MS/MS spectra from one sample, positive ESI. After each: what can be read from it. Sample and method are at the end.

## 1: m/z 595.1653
(85.029 1843)(C4H5O2+) (271.064 2025) (283.060 8925)(C16H11O5+) (295.064 1822)
(299.060 2008) (307.064 2267) (309.080 1621)(C11H17O10+) (313.075 2431)
(329.068 1141) (337.076 1964)(C12H17O11+) (351.086 2771)(C20H15O6+) (379.082 6410)
(380.093 1733) (397.093 9999)(C21H17O8+) (398.102 2395)(C21H18O8+•) (409.098 1600)(C15H21O13+)
(415.102 3762)(C21H19O9+) (541.140 1277)
Result: The ion is C27H31O15+. Estimated probability 1.00. RT = 147 s

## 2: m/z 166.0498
(84.960 70) (95.049 1207)(C6H7O+) (96.052 100) (110.060 530)(C6H8NO+)
(122.060 1172)(C7H8NO+) (123.044 1548)(C7H7O2+) (124.047 151) (138.055 290)(C7H8NO2+)
(141.055 240) (151.027 256)(C7H5NO3+•) (166.050 9999)(precursor)
Result: Level 3: C8H7NO3 | [M+H]+ | Coixol or isomer | COc1ccc2[nH]c(=O)oc2c1. Belongs to Benzoxazoles. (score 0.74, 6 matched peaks). RT = 141 s

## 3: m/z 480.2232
(93.034 1232)(C6H5O+) (93.070 224) (106.041 724) (121.065 1304)(C8H9O+)
(125.060 674)(C7H9O2+) (149.060 3855)(C9H9O2+) (150.063 435) (153.091 1401)(C9H13O2+)
(167.071 260) (177.055 3542)(C10H9O3+) (178.061 436) (181.086 2683)(C10H13O3+)
(182.093 414) (191.071 235) (209.081 9999)(C11H13O4+) (210.088 1573)(C11H14O4+•)
(285.169 338) (447.348 227)
Result: Ion C24H34NO9+, likely [M+NH4]+ of C24H30O9; structure open. Estimated probability 0.96. RT = 147 s

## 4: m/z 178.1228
(88.022 147) (91.054 1461)(C7H7+) (95.049 289)(C6H7O+) (97.991 612)
(107.086 164) (116.002 363) (119.049 4960)(C8H7O+) (120.053 507)
(122.060 346)(C7H8NO+) (133.101 459)(C10H13+) (135.032 399) (150.055 3423)
(151.059 382) (155.975 188) (161.096 239)(C11H13O+) (162.055 147)
(165.042 571) (178.123 9999)(precursor)
Result: The ion is C11H16NO+. Estimated probability 0.96. RT = 152 s

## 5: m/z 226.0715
(95.049 1412) (110.060 1520)(C6H8NO+) (122.060 1057)(C7H8NO+) (123.044 1210)
(138.055 915)(C7H8NO2+) (141.054 225) (151.026 587) (166.050 9999)(C8H8NO3+)
(167.053 1135)
Result: [M+H]+ of C10H11NO5. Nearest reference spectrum HDMBOA, COc1ccc2c(c1)OC(O)C(=O)N2OC; the fit is partial, so an isomer is as likely. Class: Benzoxazines. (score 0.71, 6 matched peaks). RT = 140 s

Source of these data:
Species: Zea mays
Acquired on: Q-Exactive
Preparation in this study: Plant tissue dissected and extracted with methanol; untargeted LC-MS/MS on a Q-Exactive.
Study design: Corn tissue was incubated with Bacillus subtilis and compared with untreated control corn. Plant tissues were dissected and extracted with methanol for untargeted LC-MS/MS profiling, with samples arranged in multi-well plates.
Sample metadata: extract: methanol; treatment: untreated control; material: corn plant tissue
Data set: Corn-Bacillus Interaction V
